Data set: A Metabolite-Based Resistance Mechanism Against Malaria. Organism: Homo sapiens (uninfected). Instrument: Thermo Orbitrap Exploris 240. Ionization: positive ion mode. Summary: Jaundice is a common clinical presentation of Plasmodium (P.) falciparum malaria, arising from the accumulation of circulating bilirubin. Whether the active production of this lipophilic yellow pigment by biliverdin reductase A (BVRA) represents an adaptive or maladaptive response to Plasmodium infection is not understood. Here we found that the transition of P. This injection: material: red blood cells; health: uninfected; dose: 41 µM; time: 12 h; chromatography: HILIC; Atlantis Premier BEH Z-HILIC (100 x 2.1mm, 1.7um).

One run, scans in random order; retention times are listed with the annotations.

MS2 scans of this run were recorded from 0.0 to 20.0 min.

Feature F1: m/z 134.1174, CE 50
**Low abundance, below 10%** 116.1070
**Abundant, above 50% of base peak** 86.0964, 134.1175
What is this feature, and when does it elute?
The ion is C6H16NO2+. Likely class: Organonitrogen compounds. Retention 2.7 min.
Peak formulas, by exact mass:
86.0964 = C5H12N+ (loss of CH4O2)
116.1070 = C6H14NO+ (loss of H2O)
134.1175 = C6H16NO2+ precursor

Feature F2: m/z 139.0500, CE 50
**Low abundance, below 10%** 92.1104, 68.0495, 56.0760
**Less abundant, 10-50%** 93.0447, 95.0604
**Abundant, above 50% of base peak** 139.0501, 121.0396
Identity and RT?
The ion is C6H7N2O2+. Likely class: Azoles. Retention 2.3 min.
Peak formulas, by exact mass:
68.0495 = C4H6N+ (loss of C2HNO2)
93.0447 = C5H5N2+ (loss of CH2O2)
95.0604 = C5H7N2+ (loss of CO2)
121.0396 = C6H5N2O+ (loss of H2O)
139.0501 = C6H7N2O2+ precursor

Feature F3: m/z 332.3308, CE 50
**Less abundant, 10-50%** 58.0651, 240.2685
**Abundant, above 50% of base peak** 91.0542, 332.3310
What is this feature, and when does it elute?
The ion is C23H42N+. Likely class: Benzene and substituted derivatives. Retention 2.4 min.
Peak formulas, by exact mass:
58.0651 = C3H8N+
91.0542 = C7H7+
240.2685 = C16H34N+ (loss of C7H8)
332.3310 = C23H42N+ precursor

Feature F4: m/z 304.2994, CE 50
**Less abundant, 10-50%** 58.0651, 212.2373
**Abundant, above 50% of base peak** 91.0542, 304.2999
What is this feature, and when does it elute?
[M]+ of C21H38N: Benzododecinium, CCCCCCCCCCCC[N+](C)(C)Cc1ccccc1, or an isomer much like it. Likely class: Benzene and substituted derivatives. Retention 2.3 min.
Candidates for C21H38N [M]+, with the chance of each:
Benzododecinium, CCCCCCCCCCCC[N+](C)(C)Cc1ccccc1 0.97
none of these 0.03
Peak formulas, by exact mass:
58.0651 = C3H8N+
91.0542 = C7H7+
212.2373 = C14H30N+ (loss of C7H8)
304.2999 = C21H38N+ precursor

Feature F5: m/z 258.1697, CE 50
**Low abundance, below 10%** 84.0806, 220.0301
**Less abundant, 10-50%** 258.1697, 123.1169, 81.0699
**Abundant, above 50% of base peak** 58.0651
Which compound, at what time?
The ion is C13H24NO4+. Retention 1.9 min.
Peak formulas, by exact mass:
58.0651 = C3H8N+
81.0699 = C6H9+ (loss of C7H15NO4)
84.0806 = C5H10N+ (loss of C8H14O4)
123.1169 = C9H15+ (loss of C4H9NO4)
258.1697 = C13H24NO4+ precursor

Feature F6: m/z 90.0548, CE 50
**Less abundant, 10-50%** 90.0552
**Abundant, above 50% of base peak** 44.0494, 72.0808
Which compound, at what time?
The ion is C3H8NO2+. Likely class: Carboxylic acids and derivatives. May be an in-source fragment. Retention 2.0 min.
Peak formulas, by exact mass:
44.0494 = C2H6N+ (loss of CH2O2)
90.0552 = C3H8NO2+ precursor

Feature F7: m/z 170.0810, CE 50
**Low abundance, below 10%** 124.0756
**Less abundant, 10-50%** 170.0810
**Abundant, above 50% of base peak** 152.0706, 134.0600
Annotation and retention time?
Neutral formula C8H11NO3 ([M+H]+); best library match pyridoxine, SMILES c1(O)c(C)ncc(CO)c1CO. A positional isomer or stereoisomer could give the same spectrum. (Organoheterocyclic compounds > Pyridines and derivatives). Retention 2.3 min.
Peak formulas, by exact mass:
124.0756 = C7H10NO+ (loss of CH2O2)
134.0600 = C8H8NO+ (loss of 2 H2O)
152.0706 = C8H10NO2+ (loss of H2O)
170.0810 = C8H12NO3+ precursor

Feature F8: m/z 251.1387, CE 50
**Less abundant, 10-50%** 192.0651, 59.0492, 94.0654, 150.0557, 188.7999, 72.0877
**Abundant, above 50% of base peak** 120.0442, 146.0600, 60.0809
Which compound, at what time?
The ion is C13H19N2O3+. Retention 2.7 min.
Peak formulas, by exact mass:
59.0492 = C3H7O+ (loss of C10H12N2O2)
60.0809 = C3H10N+ (loss of C10H9NO3)
94.0654 = C6H8N+ (loss of C7H11NO3)
120.0442 = C7H6NO+ (loss of C6H13NO2)
146.0600 = C9H8NO+ (loss of C4H11NO2)
150.0557 = C8H8NO2+ (loss of C5H11NO)
192.0651 = C10H10NO3+ (loss of C3H9N)

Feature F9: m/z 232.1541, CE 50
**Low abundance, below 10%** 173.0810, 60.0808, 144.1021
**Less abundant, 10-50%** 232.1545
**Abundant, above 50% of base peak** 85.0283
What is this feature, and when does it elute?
The ion is C11H22NO4+. Likely class: Fatty Acyls. Retention 2.4 min.
Peak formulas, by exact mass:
60.0808 = C3H10N+ (loss of C8H12O4)
85.0283 = C4H5O2+ (loss of C7H17NO2)
173.0810 = C8H13O4+ (loss of C3H9N)
232.1545 = C11H22NO4+ precursor

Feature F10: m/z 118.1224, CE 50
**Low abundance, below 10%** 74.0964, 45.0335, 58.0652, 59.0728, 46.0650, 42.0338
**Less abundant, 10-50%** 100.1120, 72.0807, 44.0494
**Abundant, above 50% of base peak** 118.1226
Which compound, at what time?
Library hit: N,N-Diethylethanolamine; C6H15NO; [M+H]+; CCN(CC)CCO. Compound class: Organic nitrogen compounds / Organonitrogen compounds. Retention 2.6 min.
Peak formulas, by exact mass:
44.0494 = C2H6N+ (loss of C4H10O)
45.0335 = C2H5O+ (loss of C4H11N)
72.0807 = C4H10N+ (loss of C2H6O)
74.0964 = C4H12N+ (loss of C2H4O)
100.1120 = C6H14N+ (loss of H2O)
118.1226 = C6H16NO+ precursor

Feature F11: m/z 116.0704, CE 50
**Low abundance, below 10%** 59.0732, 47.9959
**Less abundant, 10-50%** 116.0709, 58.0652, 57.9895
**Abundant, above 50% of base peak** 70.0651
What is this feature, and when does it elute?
C5H9NO2, seen as [M+H]+; assigned to Proline, O=C(O)C1CCCN1. Likely class: Carboxylic acids and derivatives. Retention 2.1 min.
Candidates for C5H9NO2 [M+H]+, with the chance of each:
Proline, O=C(O)C1CCCN1 0.90
none of these 0.10
Peak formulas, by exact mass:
58.0652 = C3H8N+ (loss of C2H2O2)
70.0651 = C4H8N+ pyrrolinium (proline/pyrrolidine immonium)
116.0709 = C5H10NO2+ precursor

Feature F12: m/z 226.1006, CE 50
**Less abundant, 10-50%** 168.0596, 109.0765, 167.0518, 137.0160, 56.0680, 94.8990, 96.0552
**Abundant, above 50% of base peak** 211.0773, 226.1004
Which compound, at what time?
C10H16N3OS+; most likely C10H15N3OS as [M+H]+. No structure assigned. Retention 2.8 min.
Peak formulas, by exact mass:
96.0552 = C4H6N3+ (loss of C6H10OS)
109.0765 = C6H9N2+ (loss of C4H7NOS)
137.0160 = C6H5N2S+ (loss of C4H11NO)
167.0518 = C9H11OS+ (loss of CH5N3)
168.0596 = C7H10N3S+ (loss of C3H6O)
211.0773 = C9H13N3OS+•
226.1004 = C10H16N3OS+ precursor

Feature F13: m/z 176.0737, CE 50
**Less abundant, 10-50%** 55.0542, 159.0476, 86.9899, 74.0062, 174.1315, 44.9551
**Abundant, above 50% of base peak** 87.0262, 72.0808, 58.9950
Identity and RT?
C7H14NO2S+; most likely C7H13NO2S as [M+H]+. No structure assigned. Likely class: Carboxylic acids and derivatives. Retention 1.9 min.
Candidates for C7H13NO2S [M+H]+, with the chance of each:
2-propyl-1,3-thiazolidine-4-carboxylic acid, CCCC1NC(C(=O)O)CS1 0.14
2-propan-2-yl-1,3-thiazolidine-4-carboxylic acid, CC(C)C1NC(C(=O)O)CS1 0.08
none of these 0.78
Peak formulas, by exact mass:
55.0542 = C4H7+ (loss of C3H7NO2S)
58.9950 = C2H3S+ (loss of C5H11NO2)
72.0808 = C4H10N+ (loss of C3H4O2S)
74.0062 = C2H4NS+ (loss of C5H10O2)
86.9899 = C3H3OS+ (loss of C4H11NO)
87.0262 = C4H7S+ (loss of C3H7NO2)
159.0476 = C7H11O2S+ (loss of NH3)

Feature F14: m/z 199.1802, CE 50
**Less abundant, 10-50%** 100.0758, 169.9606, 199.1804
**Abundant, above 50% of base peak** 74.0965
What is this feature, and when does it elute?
C11H23N2O+; most likely C11H22N2O as [M+H]+. No structure assigned. Likely class: Organic carbonic acids and derivatives. Retention 2.7 min.
Candidates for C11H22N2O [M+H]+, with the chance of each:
3-cyclohexyl-1,1-diethylurea, CCN(CC)C(=O)NC1CCCCC1 0.37
none of these 0.63
Peak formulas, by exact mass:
74.0965 = C4H12N+ (loss of C7H11NO)
100.0758 = C5H10NO+ (loss of C6H13N)
199.1804 = C11H23N2O+ precursor

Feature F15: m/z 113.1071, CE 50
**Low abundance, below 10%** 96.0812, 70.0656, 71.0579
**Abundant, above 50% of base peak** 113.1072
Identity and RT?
The ion is C6H13N2+. Retention 2.7 min.
Peak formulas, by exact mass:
70.0656 = C4H8N+ (loss of C2H5N)
96.0812 = C6H10N+ (loss of NH3)
113.1072 = C6H13N2+ precursor

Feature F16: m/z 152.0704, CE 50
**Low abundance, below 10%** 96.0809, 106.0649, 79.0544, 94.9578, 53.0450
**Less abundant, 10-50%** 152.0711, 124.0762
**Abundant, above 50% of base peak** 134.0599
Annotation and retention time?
The ion is C8H10NO2+. Retention 2.3 min.
Peak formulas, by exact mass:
79.0544 = C6H7+ (loss of C2H3NO2)
96.0809 = C6H10N+ (loss of C2O2)
106.0649 = C7H8N+ (loss of CH2O2)
124.0762 = C7H10NO+ (loss of CO)
134.0599 = C8H8NO+ (loss of H2O)
152.0711 = C8H10NO2+ precursor

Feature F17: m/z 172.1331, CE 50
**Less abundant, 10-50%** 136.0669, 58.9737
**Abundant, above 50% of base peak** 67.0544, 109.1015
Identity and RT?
The ion is C9H18NO2+. Retention 2.4 min.
Peak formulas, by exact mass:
67.0544 = C5H7+ (loss of C4H11NO2)
109.1015 = C8H13+ (loss of CH5NO2)

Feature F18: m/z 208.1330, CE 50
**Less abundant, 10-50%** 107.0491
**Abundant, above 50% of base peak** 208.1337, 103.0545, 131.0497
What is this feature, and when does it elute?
The ion is C12H18NO2+. Retention 2.4 min.
Peak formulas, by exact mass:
103.0545 = C8H7+ (loss of C4H11NO2)
107.0491 = C7H7O+ (loss of C5H11NO)
131.0497 = C9H7O+ (loss of C3H11NO)
208.1337 = C12H18NO2+ precursor

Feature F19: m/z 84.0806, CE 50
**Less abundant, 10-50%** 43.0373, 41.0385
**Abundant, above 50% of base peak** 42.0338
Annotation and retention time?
The ion is C5H10N+. May be an in-source fragment. Retention 2.7 min.
Peak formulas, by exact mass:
41.0385 = C3H5+ (loss of C2H5N)
42.0338 = C2H4N+ (loss of C3H6)
